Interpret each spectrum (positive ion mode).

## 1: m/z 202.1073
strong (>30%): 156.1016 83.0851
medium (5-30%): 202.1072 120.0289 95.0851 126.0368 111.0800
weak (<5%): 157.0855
Composition C9H16NO4+; not identified further. Class: Carboxylic acids and derivatives. Retention time: 4.0 min.
Fragment ions: 202.1072 C9H16NO4+ (precursor) | 157.0855 C8H13O3+ (CH3NO lost) | 156.1016 C8H14NO2+ (CH2O2 lost) | 120.0289 C3H6NO4+ (C6H10 lost) | 111.0800 C7H11O+ (C2H5NO3 lost) | 95.0851 C7H11+ | 83.0851 C6H11+

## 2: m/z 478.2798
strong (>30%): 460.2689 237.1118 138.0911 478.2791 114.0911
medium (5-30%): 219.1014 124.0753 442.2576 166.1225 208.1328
Composition C26H40NO7+; not identified further. Retention time: 5.6 min.
Fragment ions: 478.2791 C26H40NO7+ (precursor) | 460.2689 C26H38NO6+ (H2O lost) | 442.2576 C26H36NO5+ (2 H2O lost) | 237.1118 C13H17O4+ | 219.1014 C13H15O3+ | 208.1328 C12H18NO2+ | 166.1225 C10H16NO+ | 138.0911 C8H12NO+ | 124.0753 C7H10NO+ | 114.0911 C6H12NO+

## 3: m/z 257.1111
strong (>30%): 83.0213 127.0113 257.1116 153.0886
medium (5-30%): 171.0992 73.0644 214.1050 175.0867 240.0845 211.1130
Ion C9H18N2NaO5+, likely [M+Na]+ of C9H18N2O5; structure open. Class: Carboxylic acids and derivatives. Retention time: 5.7 min.
Fragment ions: 257.1116 C9H18N2NaO5+ (precursor) | 240.0845 C9H15NNaO5+ (NH3 lost) | 214.1050 C8H17NNaO4+ (HNCO lost) | 171.0992 C7H16NaO3+ (C2H2N2O2 lost) | 153.0886 C7H14NaO2+ | 127.0113 C2H4N2NaO3+ | 73.0644 C4H9O+

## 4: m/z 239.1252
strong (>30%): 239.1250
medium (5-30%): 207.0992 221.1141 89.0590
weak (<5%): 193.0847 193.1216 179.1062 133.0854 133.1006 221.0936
Composition C11H20NaO4+; not identified further. Retention time: 5.9 min.
Fragment ions: 239.1250 C11H20NaO4+ (precursor) | 221.1141 C11H18NaO3+ (H2O lost) | 207.0992 C10H16NaO3+ (CH4O lost) | 179.1062 C11H15O2+ (H5NaO2 lost) | 133.1006 C10H13+ | 133.0854 C6H13O3+ | 89.0590 C4H9O2+

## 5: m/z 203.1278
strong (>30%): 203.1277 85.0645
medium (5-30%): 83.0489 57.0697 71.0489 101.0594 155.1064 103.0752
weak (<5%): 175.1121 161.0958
Composition C10H19O4+; not identified further. Retention time: 5.9 min.
Fragment ions: 203.1277 C10H19O4+ (precursor) | 155.1064 C9H15O2+ (CH4O2 lost) | 103.0752 C5H11O2+ | 101.0594 C5H9O2+ | 85.0645 C5H9O+ | 83.0489 C5H7O+ | 71.0489 C4H7O+ | 57.0697 C4H9+

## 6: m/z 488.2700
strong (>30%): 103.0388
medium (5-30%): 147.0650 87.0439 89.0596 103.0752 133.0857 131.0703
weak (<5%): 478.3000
Ion C20H42NO12+, likely [M+NH4]+ of C20H38O12; structure open. Class: Carboxylic acids and derivatives. Retention time: 5.9 min.
Ranked candidates for C20H38O12 [M+NH4]+: COC(=O)CCOCCOCCOCCOCCOCCOCCOCCOCC(=O)O: 0.25 | CC(=O)OCCOCCOCCOCCOCCOCCOCCOCCOCC(=O)O: 0.17 | O=CCOCCOCCOCCOCCOCCOCCOCCOCCOCC(=O)O (in silico): 0.03 | other: 0.55
Fragment ions: 147.0650 C6H11O4+ | 133.0857 C6H13O3+ | 131.0703 C6H11O3+ | 103.0752 C5H11O2+ | 103.0388 C4H7O3+ | 89.0596 C4H9O2+ | 87.0439 C4H7O2+

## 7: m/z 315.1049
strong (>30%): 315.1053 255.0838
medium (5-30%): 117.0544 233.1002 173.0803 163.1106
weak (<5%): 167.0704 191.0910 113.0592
Ion C12H20NaO8+, likely [M+Na]+ of C12H20O8; structure open. Class: Glycerolipids. Retention time: 6.2 min.
Ranked candidates for C12H20O8 [M+Na]+: [3-(2,3-diacetyloxypropoxy)-2-hydroxypropyl] acetate, CC(=O)OCC(O)COCC(COC(C)=O)OC(C)=O: 0.33 | CC(=O)OCC(COCC(CO)OC(C)=O)OC(C)=O: 0.16 | [2-(2,3-diacetyloxypropoxy)-3-hydroxypropyl] acetate, CC(=O)OCC(CO)OCC(COC(C)=O)OC(C)=O: 0.09 | [3-acetyloxy-2-(2-acetyloxy-1-methoxyethoxy)propyl] acetate, COC(COC(C)=O)OC(COC(C)=O)COC(C)=O: 0.03 | other: 0.39
Fragment ions: 315.1053 C12H20NaO8+ (precursor) | 255.0838 C10H16NaO6+ (C2H4O2 lost) | 191.0910 C8H15O5+ | 173.0803 C8H13O4+ | 167.0704 C9H11O3+ | 163.1106 C11H15O+ | 117.0544 C5H9O3+ | 113.0592 C6H9O2+

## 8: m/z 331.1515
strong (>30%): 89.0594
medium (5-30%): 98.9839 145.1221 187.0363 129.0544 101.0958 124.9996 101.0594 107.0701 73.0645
Ion C12H28O8P+, likely [M+H]+ of C12H27O8P; structure open. Class: Organic phosphoric acids and derivatives. Retention time: 7.0 min.
Ranked candidates for C12H27O8P [M+H]+: CCCCOCCOCCOP(=O)(O)OCCOCCO (in silico): 0.19 | CCCCOCCOCCOCCOCCOP(=O)(O)O: 0.03 | other: 0.78
Fragment ions: 187.0363 C4H12O6P+ | 145.1221 C8H17O2+ | 129.0544 C6H9O3+ | 124.9996 C2H6O4P+ | 107.0701 C4H11O3+ | 101.0958 C6H13O+ | 101.0594 C5H9O2+ | 98.9839 H4O4P+ | 89.0594 C4H9O2+ | 73.0645 C4H9O+

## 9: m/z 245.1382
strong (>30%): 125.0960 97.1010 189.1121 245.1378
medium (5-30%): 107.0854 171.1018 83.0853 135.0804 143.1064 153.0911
Level 3: related to the [M+H]+ ion of Diethyl 2-methyl-3-oxosuccinate, CCOC(=O)C(=O)C(C)C(=O)OCC, with +C3H6 (+42.0470 Da). 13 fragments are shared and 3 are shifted. That gives C12H20O5 ([M+H]+). The link is tentative. Retention time: 7.4 min.
Fragment ions: 245.1378 C12H21O5+ (precursor) | 189.1121 C9H17O4+ (C3H4O lost) | 171.1018 C9H15O3+ (C3H6O2 lost) | 153.0911 C9H13O2+ (C3H8O3 lost) | 135.0804 C9H11O+ | 125.0960 C8H13O+ | 107.0854 C8H11+ | 97.1010 C7H13+ | 83.0853 C6H11+

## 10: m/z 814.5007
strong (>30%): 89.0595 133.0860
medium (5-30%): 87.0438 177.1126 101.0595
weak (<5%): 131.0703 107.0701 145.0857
Ion C35H76NO19+, likely [M+NH4]+ of C35H72O19; structure open. Retention time: 7.8 min.
Ranked candidates for C35H72O19 [M+NH4]+: OCCOCCOCCOCCOCCOCCOCCOCCOCCOCCOCCOCCOCCOCCOCCOCCOCC(O)CO (in silico): 0.08 | OCCOCCOCCOCCOCC(COCCOCCOCCO)(COCCOCCOCCOCCO)COCCOCCOCCOCCO: 0.05 | other: 0.87
Fragment ions: 177.1126 C8H17O4+ | 145.0857 C7H13O3+ | 133.0860 C6H13O3+ | 131.0703 C6H11O3+ | 107.0701 C4H11O3+ | 101.0595 C5H9O2+ | 89.0595 C4H9O2+ | 87.0438 C4H7O2+

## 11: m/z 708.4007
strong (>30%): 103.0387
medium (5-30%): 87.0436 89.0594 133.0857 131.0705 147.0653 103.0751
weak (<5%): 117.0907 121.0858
Ion C30H62NO17+, likely [M+NH4]+ of C30H58O17; structure open. Class: Carboxylic acids and derivatives. Retention time: 7.9 min.
Ranked candidates for C30H58O17 [M+NH4]+: COC(=O)CCOCCOCCOCCOCCOCCOCCOCCOCCOCCOCCOCCOCCOCC(=O)O: 0.30 | COC(=O)COCCOCCOCCOCCOCCOCCOCCOCCOCCOCCOCCOCCOCC(=O)OC: 0.09 | CC(=O)OCCOCCOCCOCCOCCOCCOCCOCCOCCOCCOCCOCCOCCOCC(=O)O (in silico): 0.06 | other: 0.55
Fragment ions: 147.0653 C6H11O4+ | 133.0857 C6H13O3+ | 131.0705 C6H11O3+ | 121.0858 C5H13O3+ | 117.0907 C6H13O2+ | 103.0751 C5H11O2+ | 103.0387 C4H7O3+ | 89.0594 C4H9O2+ | 87.0436 C4H7O2+

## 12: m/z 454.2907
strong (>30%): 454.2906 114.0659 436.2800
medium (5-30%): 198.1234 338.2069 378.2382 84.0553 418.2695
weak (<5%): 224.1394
Ion C23H40N3O6+, likely [M+H]+ of C23H39N3O6; structure open. Retention time: 8.6 min.
Fragment ions: 454.2906 C23H40N3O6+ (precursor) | 436.2800 C23H38N3O5+ (H2O lost) | 418.2695 C23H36N3O4+ (2 H2O lost) | 378.2382 C20H32N3O4+ (C3H8O2 lost) | 338.2069 C17H28N3O4+ | 224.1394 C11H18N3O2+ | 198.1234 C9H16N3O2+ | 114.0659 C4H8N3O+ | 84.0553 C3H6N3+

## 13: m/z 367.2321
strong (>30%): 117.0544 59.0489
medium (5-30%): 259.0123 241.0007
Ion C17H35O8+, likely [M+H]+ of C17H34O8; structure open. This ion alone may not settle the call. Retention time: 9.4 min.
Fragment ions: 117.0544 C5H9O3+ | 59.0489 C3H7O+

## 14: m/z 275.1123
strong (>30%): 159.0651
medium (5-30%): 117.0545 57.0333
Tentative composition C12H19O7+. Possibly formed in the source. Retention time: 9.8 min.
Fragment ions: 159.0651 C7H11O4+ | 117.0545 C5H9O3+ | 57.0333 C3H5O+

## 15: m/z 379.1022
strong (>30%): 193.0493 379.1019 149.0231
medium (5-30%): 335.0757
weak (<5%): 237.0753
Tentative composition C18H19O9+. Retention time: 10.1 min.
Fragment ions: 379.1019 C18H19O9+ (precursor) | 335.0757 C16H15O8+ (C2H4O lost) | 237.0753 C12H13O5+ | 193.0493 C10H9O4+ | 149.0231 C8H5O3+

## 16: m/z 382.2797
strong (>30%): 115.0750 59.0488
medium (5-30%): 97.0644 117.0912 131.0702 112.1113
Ion C18H40NO7+, likely [M+NH4]+ of C18H36O7; structure open. Retention time: 10.3 min.
Fragment ions: 131.0702 C6H11O3+ | 117.0912 C6H13O2+ | 115.0750 C6H11O2+ | 97.0644 C6H9O+ | 59.0488 C3H7O+

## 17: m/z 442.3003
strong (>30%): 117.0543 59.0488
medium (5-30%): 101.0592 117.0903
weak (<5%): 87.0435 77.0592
Ion C20H44NO9+, likely [M+NH4]+ of C20H40O9; structure open. Retention time: 10.6 min.
Fragment ions: 117.0903 C6H13O2+ | 117.0543 C5H9O3+ | 101.0592 C5H9O2+ | 87.0435 C4H7O2+ | 77.0592 C3H9O2+ | 59.0488 C3H7O+

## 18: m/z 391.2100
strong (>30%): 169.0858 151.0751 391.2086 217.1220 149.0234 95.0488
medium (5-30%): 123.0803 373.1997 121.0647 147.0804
Ion C22H31O6+, likely [M+H]+ of C22H30O6; structure open. Retention time: 10.8 min.
Fragment ions: 391.2086 C22H31O6+ (precursor) | 373.1997 C22H29O5+ (H2O lost) | 217.1220 C14H17O2+ | 169.0858 C9H13O3+ | 151.0751 C9H11O2+ | 149.0234 C8H5O3+ | 147.0804 C10H11O+ | 123.0803 C8H11O+ | 121.0647 C8H9O+ | 95.0488 C6H7O+

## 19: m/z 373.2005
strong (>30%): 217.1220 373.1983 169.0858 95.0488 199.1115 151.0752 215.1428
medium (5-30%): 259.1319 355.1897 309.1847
Composition C22H29O5+; not identified further. Retention time: 10.8 min.
Fragment ions: 373.1983 C22H29O5+ (precursor) | 355.1897 C22H27O4+ (H2O lost) | 309.1847 C21H25O2+ (CH2O2 + H2O lost) | 259.1319 C16H19O3+ | 217.1220 C14H17O2+ | 215.1428 C15H19O+ | 199.1115 C14H15O+ | 169.0858 C9H13O3+ | 151.0752 C9H11O2+ | 95.0488 C6H7O+

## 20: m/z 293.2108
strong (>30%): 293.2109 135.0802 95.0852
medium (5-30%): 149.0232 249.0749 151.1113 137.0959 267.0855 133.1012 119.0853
Composition C18H29O3+; not identified further. Retention time: 11.0 min.
Fragment ions: 293.2109 C18H29O3+ (precursor) | 151.1113 C10H15O+ | 137.0959 C9H13O+ | 135.0802 C9H11O+ | 133.1012 C10H13+ | 119.0853 C9H11+ | 95.0852 C7H11+

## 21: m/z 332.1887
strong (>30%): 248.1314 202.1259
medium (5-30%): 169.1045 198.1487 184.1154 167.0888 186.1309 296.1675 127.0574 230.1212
Ion C16H30NO4S+, likely [M+H]+ of C16H29NO4S; structure open. Retention time: 11.1 min.
Fragment ions: 296.1675 C16H26NO2S+ (2 H2O lost) | 248.1314 C11H22NO3S+ (C5H8O lost) | 230.1212 C11H20NO2S+ | 202.1259 C10H20NOS+ | 198.1487 C11H20NO2+ | 186.1309 C10H20NS+ | 184.1154 C10H18NS+ | 169.1045 C10H17S+ | 167.0888 C10H15S+ | 127.0574 C7H11S+

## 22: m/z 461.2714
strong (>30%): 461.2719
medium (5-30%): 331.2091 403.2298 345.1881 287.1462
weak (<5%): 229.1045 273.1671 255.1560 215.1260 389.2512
Ion C21H42NaO9+, likely [M+Na]+ of C21H42O9; structure open. Retention time: 11.3 min.
Ranked candidates for C21H42O9 [M+Na]+: CC(O)COC(C)COC(C)COC(C)COC(C)COC(C)COC(C)C(=O)O (in silico): 0.08 | CC(O)COC(C)COC(C)COC(C)COC(C)COC(C)COCCC(=O)O: 0.06 | CC(=O)COC(C)COC(CO)COC(C)COC(C)COC(C)COC(C)CO (in silico): 0.05 | other: 0.81
Fragment ions: 461.2719 C21H42NaO9+ (precursor) | 403.2298 C18H36NaO8+ (C3H6O lost) | 389.2512 C18H38NaO7+ (C3H4O2 lost) | 345.1881 C15H30NaO7+ | 331.2091 C15H32NaO6+ | 287.1462 C12H24NaO6+ | 273.1671 C12H26NaO5+ | 255.1560 C12H24NaO4+ | 229.1045 C9H18NaO5+

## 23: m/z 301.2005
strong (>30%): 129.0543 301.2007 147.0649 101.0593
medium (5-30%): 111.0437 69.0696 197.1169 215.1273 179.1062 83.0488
Composition C16H29O5+; not identified further. Retention time: 11.9 min.
Fragment ions: 301.2007 C16H29O5+ (precursor) | 215.1273 C11H19O4+ (C5H10O lost) | 197.1169 C11H17O3+ | 147.0649 C6H11O4+ | 129.0543 C6H9O3+ | 111.0437 C6H7O2+ | 101.0593 C5H9O2+ | 83.0488 C5H7O+ | 69.0696 C5H9+

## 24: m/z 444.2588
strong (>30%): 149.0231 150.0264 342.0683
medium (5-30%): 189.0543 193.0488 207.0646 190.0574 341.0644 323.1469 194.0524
Ion C22H38NO8+, likely [M+NH4]+ of C22H34O8; structure open. Class: Benzene and substituted derivatives. Retention time: 12.5 min.
Fragment ions: 207.0646 C11H11O4+ | 193.0488 C10H9O4+ | 189.0543 C11H9O3+ | 149.0231 C8H5O3+

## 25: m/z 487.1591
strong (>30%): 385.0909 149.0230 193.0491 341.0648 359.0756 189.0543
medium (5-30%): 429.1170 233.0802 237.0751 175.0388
Tentative composition C25H27O10+. Retention time: 12.6 min.
Fragment ions: 429.1170 C22H21O9+ (C3H6O lost) | 385.0909 C20H17O8+ | 359.0756 C18H15O8+ | 341.0648 C18H13O7+ | 237.0751 C12H13O5+ | 233.0802 C13H13O4+ | 193.0491 C10H9O4+ | 189.0543 C11H9O3+ | 175.0388 C10H7O3+ | 149.0230 C8H5O3+

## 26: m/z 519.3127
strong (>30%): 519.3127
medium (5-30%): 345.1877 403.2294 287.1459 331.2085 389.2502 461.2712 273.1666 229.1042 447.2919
Ion C24H48NaO10+, likely [M+Na]+ of C24H48O10; structure open. Retention time: 12.8 min.
Ranked candidates for C24H48O10 [M+Na]+: CC(O)COC(C)COC(C)COC(C)COC(C)COC(C)COC(C)COCCC(=O)O: 0.16 | CC(O)COC(C)COC(C)COC(C)COC(C)COC(C)COC(C)COC(C)C(=O)O (in silico): 0.06 | CC(CO)OCC(C)OCC(C)OCC(C)OCC(C)OCC(C)OCC(C)OCCC(=O)O (in silico): 0.03 | other: 0.75
Fragment ions: 519.3127 C24H48NaO10+ (precursor) | 461.2712 C21H42NaO9+ (C3H6O lost) | 447.2919 C21H44NaO8+ (C3H4O2 lost) | 403.2294 C18H36NaO8+ | 389.2502 C18H38NaO7+ | 345.1877 C15H30NaO7+ | 331.2085 C15H32NaO6+ | 287.1459 C12H24NaO6+ | 273.1666 C12H26NaO5+ | 229.1042 C9H18NaO5+

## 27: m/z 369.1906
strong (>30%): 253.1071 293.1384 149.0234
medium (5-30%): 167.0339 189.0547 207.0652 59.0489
Ion C19H29O7+, likely [M+H]+ of C19H28O7; structure open. Retention time: 13.2 min.
Fragment ions: 293.1384 C16H21O5+ (C3H8O2 lost) | 253.1071 C13H17O5+ | 207.0652 C11H11O4+ | 189.0547 C11H9O3+ | 167.0339 C8H7O4+ | 149.0234 C8H5O3+ | 59.0489 C3H7O+

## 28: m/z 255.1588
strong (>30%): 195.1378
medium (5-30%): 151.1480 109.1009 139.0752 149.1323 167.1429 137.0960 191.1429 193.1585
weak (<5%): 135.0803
Composition C14H23O4+; not identified further. Retention time: 13.4 min.
Fragment ions: 195.1378 C12H19O2+ (C2H4O2 lost) | 193.1585 C13H21O+ (CH2O3 lost) | 191.1429 C13H19O+ (CH2O2 + H2O lost) | 167.1429 C11H19O+ (C3H4O3 lost) | 151.1480 C11H19+ | 149.1323 C11H17+ | 139.0752 C8H11O2+ | 137.0960 C9H13O+ | 135.0803 C9H11O+ | 109.1009 C8H13+

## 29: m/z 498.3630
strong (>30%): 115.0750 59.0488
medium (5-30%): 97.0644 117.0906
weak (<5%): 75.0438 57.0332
Ion C24H52NO9+, likely [M+NH4]+ of C24H48O9; structure open. Class: Organooxygen compounds. Retention time: 13.4 min.
Fragment ions: 117.0906 C6H13O2+ | 115.0750 C6H11O2+ | 97.0644 C6H9O+ | 75.0438 C3H7O2+ | 59.0488 C3H7O+ | 57.0332 C3H5O+

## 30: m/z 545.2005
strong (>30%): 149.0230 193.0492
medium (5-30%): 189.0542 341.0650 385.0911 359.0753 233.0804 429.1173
Composition C28H33O11+; not identified further. Retention time: 14.0 min.
Fragment ions: 429.1173 C22H21O9+ | 385.0911 C20H17O8+ | 359.0753 C18H15O8+ | 341.0650 C18H13O7+ | 233.0804 C13H13O4+ | 193.0492 C10H9O4+ | 189.0542 C11H9O3+ | 149.0230 C8H5O3+

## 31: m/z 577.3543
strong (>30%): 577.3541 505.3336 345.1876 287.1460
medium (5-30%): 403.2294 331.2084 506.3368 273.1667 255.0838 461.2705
Ion C27H54NaO11+, likely [M+Na]+ of C27H54O11; structure open. Retention time: 14.3 min.
Ranked candidates for C27H54O11 [M+Na]+: CC(O)COC(C)COC(C)COC(C)COC(C)COC(C)COC(C)COC(C)COCCC(=O)O: 0.25 | CC(CO)OCC(C)OCC(C)OCC(C)OCC(C)OCC(C)OCC(C)OCC(C)OCCC(=O)O (in silico): 0.05 | other: 0.70
Fragment ions: 577.3541 C27H54NaO11+ (precursor) | 505.3336 C24H50NaO9+ (C3H4O2 lost) | 461.2705 C21H42NaO9+ | 403.2294 C18H36NaO8+ | 345.1876 C15H30NaO7+ | 331.2084 C15H32NaO6+ | 287.1460 C12H24NaO6+ | 273.1667 C12H26NaO5+

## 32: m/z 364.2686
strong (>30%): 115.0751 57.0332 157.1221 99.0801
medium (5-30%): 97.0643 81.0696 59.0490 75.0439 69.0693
Ion C18H38NO6+, likely [M+NH4]+ of C18H34O6; structure open. Retention time: 14.3 min.
Fragment ions: 157.1221 C9H17O2+ | 115.0751 C6H11O2+ | 99.0801 C6H11O+ | 97.0643 C6H9O+ | 81.0696 C6H9+ | 75.0439 C3H7O2+ | 69.0693 C5H9+ | 59.0490 C3H7O+ | 57.0332 C3H5O+

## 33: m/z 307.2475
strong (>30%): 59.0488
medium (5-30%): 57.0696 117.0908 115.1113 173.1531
Ion C16H35O5+, likely [M+H]+ of C16H34O5; structure open. Class: Organooxygen compounds. Retention time: 14.8 min.
Ranked candidates for C16H34O5 [M+H]+: CCCCOCC(C)OCC(C)OCC(C)OCC(C)O: 0.30 | 3-[3-[3-(3-butoxypropoxy)propoxy]propoxy]propan-1-ol, CCCCOCCCOCCCOCCCOCCCO: 0.24 | 2-[2-[2-(2-butoxypropoxy)propoxy]propoxy]propan-1-ol, CCCCOC(C)COC(C)COC(C)COC(C)CO: 0.05 | other: 0.41
Fragment ions: 173.1531 C10H21O2+ | 117.0908 C6H13O2+ | 115.1113 C7H15O+ | 59.0488 C3H7O+ | 57.0696 C4H9+

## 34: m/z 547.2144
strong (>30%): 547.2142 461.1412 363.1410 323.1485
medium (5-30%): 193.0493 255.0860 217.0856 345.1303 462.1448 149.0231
Ion C26H36NaO11+, likely [M+Na]+ of C26H36O11; structure open. Retention time: 15.0 min.
Fragment ions: 547.2142 C26H36NaO11+ (precursor) | 461.1412 C21H26NaO10+ (C5H10O lost) | 363.1410 C17H24NaO7+ | 345.1303 C17H22NaO6+ | 323.1485 C17H23O6+ | 255.0860 C12H15O6+ | 217.0856 C13H13O3+ | 193.0493 C10H9O4+ | 149.0231 C8H5O3+

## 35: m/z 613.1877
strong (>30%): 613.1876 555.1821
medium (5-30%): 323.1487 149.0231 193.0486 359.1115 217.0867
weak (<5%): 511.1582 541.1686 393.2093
Ion C29H34NaO13+, likely [M+Na]+ of C29H34O13; structure open. Retention time: 15.2 min.
Fragment ions: 613.1876 C29H34NaO13+ (precursor) | 555.1821 C27H32NaO11+ (C2H2O2 lost) | 541.1686 C28H29O11+ (CH5NaO2 lost) | 511.1582 C27H27O10+ | 359.1115 C19H19O7+ | 323.1487 C17H23O6+ | 193.0486 C10H9O4+ | 149.0231 C8H5O3+

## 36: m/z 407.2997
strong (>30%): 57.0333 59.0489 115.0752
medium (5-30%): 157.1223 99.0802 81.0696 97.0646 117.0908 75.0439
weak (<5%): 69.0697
Composition C21H43O7+; not identified further. Class: Organooxygen compounds. Retention time: 15.4 min.
Fragment ions: 157.1223 C9H17O2+ | 117.0908 C6H13O2+ | 115.0752 C6H11O2+ | 99.0802 C6H11O+ | 97.0646 C6H9O+ | 81.0696 C6H9+ | 75.0439 C3H7O2+ | 69.0697 C5H9+ | 59.0489 C3H7O+ | 57.0333 C3H5O+

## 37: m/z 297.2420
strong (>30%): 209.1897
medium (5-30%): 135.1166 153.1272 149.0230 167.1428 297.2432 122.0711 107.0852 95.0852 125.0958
Ion C18H33O3+, likely [M+H]+ of C18H32O3; structure open. Retention time: 16.3 min.
Fragment ions: 297.2432 C18H33O3+ (precursor) | 209.1897 C14H25O+ (C4H8O2 lost) | 167.1428 C11H19O+ | 153.1272 C10H17O+ | 135.1166 C10H15+ | 125.0958 C8H13O+ | 107.0852 C8H11+ | 95.0852 C7H11+

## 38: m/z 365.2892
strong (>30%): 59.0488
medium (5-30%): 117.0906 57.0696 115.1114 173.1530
Ion C19H41O6+, likely [M+H]+ of C19H40O6; structure open. Class: Organooxygen compounds. Retention time: 16.4 min.
Ranked candidates for C19H40O6 [M+H]+: 5,8,11,14-tetramethyl-4,7,10,13,16-pentaoxaicosan-2-ol, CCCCOCC(C)OCC(C)OCC(C)OCC(C)OCC(C)O: 0.08 | CCCCOC(C)COC(C)COC(C)COC(C)COC(C)CO: 0.06 | other: 0.86
Fragment ions: 173.1530 C10H21O2+ | 117.0906 C6H13O2+ | 115.1114 C7H15O+ | 59.0488 C3H7O+ | 57.0696 C4H9+

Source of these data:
Source given for the study: environmental samples
MS platform: Q Exactive
Preparation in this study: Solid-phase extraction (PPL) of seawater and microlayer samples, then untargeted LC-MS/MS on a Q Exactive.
Sample: setting: seaspray mesocosm; extract: solid-phase extraction (PPL); material: filter
Study: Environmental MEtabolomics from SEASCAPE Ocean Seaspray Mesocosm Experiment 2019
